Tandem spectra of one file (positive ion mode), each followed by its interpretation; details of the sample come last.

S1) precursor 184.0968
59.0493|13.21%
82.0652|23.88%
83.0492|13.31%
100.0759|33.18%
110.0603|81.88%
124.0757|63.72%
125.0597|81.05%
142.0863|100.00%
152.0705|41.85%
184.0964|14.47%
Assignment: Ion formula C9H14NO3+; adduct and structure open. RT 2.2 min.
Annotated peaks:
59.0493 C3H7O+
82.0652 C5H8N+
83.0492 C5H7O+
100.0759 C5H10NO+
110.0603 C6H8NO+
124.0757 C7H10NO+
125.0597 C7H9O2+
142.0863 C7H12NO2+
152.0705 C8H10NO2+
184.0964 C9H14NO3+ (precursor)

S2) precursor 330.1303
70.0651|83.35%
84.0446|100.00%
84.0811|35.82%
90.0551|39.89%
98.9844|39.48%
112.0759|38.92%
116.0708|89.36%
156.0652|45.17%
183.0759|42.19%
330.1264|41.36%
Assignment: Ion formula C13H20N3O7+; adduct and structure open. RT 2.4 min.
Annotated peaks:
70.0651 C4H8N+
84.0446 C4H6NO+
84.0811 C5H10N+
90.0551 C3H8NO2+
112.0759 C6H10NO+
116.0708 C5H10NO2+
156.0652 C7H10NO3+
183.0759 C8H11N2O3+
330.1264 C13H20N3O7+ (precursor)

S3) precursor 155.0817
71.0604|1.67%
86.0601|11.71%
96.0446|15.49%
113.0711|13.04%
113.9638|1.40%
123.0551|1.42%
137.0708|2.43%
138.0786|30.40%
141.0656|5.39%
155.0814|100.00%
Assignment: Likely formula C7H10N2O2 ([M+H]+, ion C7H11N2O2+). RT 2.3 min.
Annotated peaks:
71.0604 C3H7N2+
86.0601 C4H8NO+
96.0446 C5H6NO+
113.0711 C5H9N2O+
123.0551 C6H7N2O+
137.0708 C7H9N2O+
138.0786 C7H10N2O+•
141.0656 C6H9N2O2+
155.0814 C7H11N2O2+ (precursor)

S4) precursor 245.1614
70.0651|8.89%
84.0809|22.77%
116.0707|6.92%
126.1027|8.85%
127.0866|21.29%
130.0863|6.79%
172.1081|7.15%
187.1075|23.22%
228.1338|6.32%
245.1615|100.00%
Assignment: Likely formula C10H20N4O3 ([M+H]+, ion C10H21N4O3+). Class: Carboxylic acids and derivatives. RT 2.2 min.
Annotated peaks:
70.0651 C4H8N+
84.0809 C5H10N+
116.0707 C5H10NO2+
126.1027 C6H12N3+
127.0866 C6H11N2O+
130.0863 C6H12NO2+
172.1081 C7H14N3O2+
187.1075 C8H15N2O3+
228.1338 C10H18N3O3+
245.1615 C10H21N4O3+ (precursor)
Structure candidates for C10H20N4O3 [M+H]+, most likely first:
CCC(=O)NC(CCCCN=C(N)N)C(=O)O (in silico): 0.19
none of these: 0.81

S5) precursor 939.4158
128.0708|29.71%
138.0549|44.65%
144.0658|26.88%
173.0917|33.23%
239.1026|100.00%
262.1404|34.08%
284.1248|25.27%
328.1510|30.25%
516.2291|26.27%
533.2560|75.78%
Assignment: (NAG)(NAM)-AqmA, CC(=O)NC1C(OC2C(CO)OC(O)C(NC(C)=O)C2OC(C)C(=O)NC(C)C(=O)NC(CCC(=O)NC(CCCC(N)C(=O)O)C(=O)NC(C)C(=O)O)C(N)=O)OC(CO)C(O)C1O or a close isomer (C37H62N8O20, [M+H]+). Class: Carboxylic acids and derivatives. RT 2.3 min.
Annotated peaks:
128.0708 C6H10NO2+
138.0549 C7H8NO2+
144.0658 C6H10NO3+
173.0917 C7H13N2O3+
239.1026 C11H15N2O4+
Structure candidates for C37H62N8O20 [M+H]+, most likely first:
(NAG)(NAM)-AqmA, CC(=O)NC1C(OC2C(CO)OC(O)C(NC(C)=O)C2OC(C)C(=O)NC(C)C(=O)NC(CCC(=O)NC(CCCC(N)C(=O)O)C(=O)NC(C)C(=O)O)C(N)=O)OC(CO)C(O)C1O: 0.11
none of these: 0.89

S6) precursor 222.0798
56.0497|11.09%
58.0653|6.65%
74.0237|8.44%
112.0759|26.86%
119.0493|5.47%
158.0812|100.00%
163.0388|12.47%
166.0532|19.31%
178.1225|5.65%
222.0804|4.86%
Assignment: Likely formula C8H15NO4S ([M+H]+, ion C8H16NO4S+). Class: Carboxylic acids and derivatives. RT 2.2 min.
Annotated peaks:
56.0497 C3H6N+
58.0653 C3H8N+
74.0237 C2H4NO2+
112.0759 C6H10NO+
119.0493 C8H7O+
158.0812 C7H12NO3+
166.0532 C5H12NO3S+
222.0804 C8H16NO4S+ (precursor)
Structure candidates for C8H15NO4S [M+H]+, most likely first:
CCC(=O)NC(CCS(C)=O)C(=O)O (in silico): 0.20
none of these: 0.80

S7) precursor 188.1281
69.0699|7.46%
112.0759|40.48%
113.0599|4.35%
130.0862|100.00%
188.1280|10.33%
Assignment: Likely formula C9H17NO3 ([M+H]+, ion C9H18NO3+). Class: Carboxylic acids and derivatives. RT 2.2 min.
Annotated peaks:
69.0699 C5H9+
112.0759 C6H10NO+
113.0599 C6H9O2+
130.0862 C6H12NO2+
188.1280 C9H18NO3+ (precursor)
Structure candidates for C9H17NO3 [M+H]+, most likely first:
CC(=O)CC(C)NCCCC(=O)O: 0.46
CC(=O)CC(C)NC(C)(C)C(=O)O: 0.13
none of these: 0.41

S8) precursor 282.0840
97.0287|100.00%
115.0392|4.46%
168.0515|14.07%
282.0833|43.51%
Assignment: Likely formula C10H11N5O5 ([M+H]+, ion C10H12N5O5+). RT 2.2 min.
Annotated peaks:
97.0287 C5H5O2+
115.0392 C5H7O3+
168.0515 C5H6N5O2+
282.0833 C10H12N5O5+ (precursor)
Structure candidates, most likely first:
Nc1nc2c(nc3n2C2OC(CO3)C(O)C2O)c(=O)[nH]1 as [M+H]+: 0.17
8-hydroxyguanosine, Nc1nc2c([nH]c(=O)n2C2OC(CO)C(O)C2O)c(=O)[nH]1 as [M+H-H2O]+: 0.14
none of these: 0.69

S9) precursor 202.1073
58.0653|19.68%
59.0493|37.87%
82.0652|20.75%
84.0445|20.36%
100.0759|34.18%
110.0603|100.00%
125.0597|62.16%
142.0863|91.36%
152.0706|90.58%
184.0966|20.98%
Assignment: Ion formula C9H16NO4+; adduct and structure open. RT 2.2 min.
Annotated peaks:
58.0653 C3H8N+
59.0493 C3H7O+
82.0652 C5H8N+
84.0445 C4H6NO+
100.0759 C5H10NO+
110.0603 C6H8NO+
125.0597 C7H9O2+
142.0863 C7H12NO2+
152.0706 C8H10NO2+
184.0966 C9H14NO3+

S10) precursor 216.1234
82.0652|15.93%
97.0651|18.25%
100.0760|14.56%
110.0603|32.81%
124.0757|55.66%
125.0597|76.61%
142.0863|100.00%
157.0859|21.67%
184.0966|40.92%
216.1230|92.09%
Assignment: Ion formula C10H18NO4+; adduct and structure open. RT 2.3 min.
Annotated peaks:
82.0652 C5H8N+
97.0651 C6H9O+
100.0760 C5H10NO+
110.0603 C6H8NO+
124.0757 C7H10NO+
125.0597 C7H9O2+
142.0863 C7H12NO2+
157.0859 C8H13O3+
184.0966 C9H14NO3+
216.1230 C10H18NO4+ (precursor)
Structure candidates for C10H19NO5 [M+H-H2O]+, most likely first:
N-(4-hydroxy-5,6-dimethoxy-2-methyloxan-3-yl)acetamide, COC1OC(C)C(NC(C)=O)C(O)C1OC: 0.15
COC1C(O)OC(C)C(NC(C)=O)C1OC (in silico): 0.05
none of these: 0.80

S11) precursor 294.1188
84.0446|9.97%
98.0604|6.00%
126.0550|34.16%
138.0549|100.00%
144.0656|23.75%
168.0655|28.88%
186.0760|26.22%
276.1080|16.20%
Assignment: C11H19NO8, seen as [M+H]+. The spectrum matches N-Acetylmuramic Acid, CC(=O)NC1C(O)OC(CO)C(O)C1OC(C)C(=O)O (MSI level 2). RT 2.2 min.
Annotated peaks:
84.0446 C4H6NO+
98.0604 C5H8NO+
126.0550 C6H8NO2+
138.0549 C7H8NO2+
144.0656 C6H10NO3+
168.0655 C8H10NO3+
186.0760 C8H12NO4+
276.1080 C11H18NO7+

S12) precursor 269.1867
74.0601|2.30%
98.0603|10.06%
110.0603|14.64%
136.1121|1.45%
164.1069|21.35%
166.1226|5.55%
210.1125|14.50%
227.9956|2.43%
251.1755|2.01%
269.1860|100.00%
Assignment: Ion formula C14H25N2O3+; adduct and structure open. RT 2.4 min.
Annotated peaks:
74.0601 C3H8NO+
98.0603 C5H8NO+
110.0603 C6H8NO+
136.1121 C9H14N+
164.1069 C10H14NO+
166.1226 C10H16NO+
210.1125 C11H16NO3+
251.1755 C14H23N2O2+
269.1860 C14H25N2O3+ (precursor)

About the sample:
Source given for the study: Cyanobacteria
MS platform: Q Exactive
Preparation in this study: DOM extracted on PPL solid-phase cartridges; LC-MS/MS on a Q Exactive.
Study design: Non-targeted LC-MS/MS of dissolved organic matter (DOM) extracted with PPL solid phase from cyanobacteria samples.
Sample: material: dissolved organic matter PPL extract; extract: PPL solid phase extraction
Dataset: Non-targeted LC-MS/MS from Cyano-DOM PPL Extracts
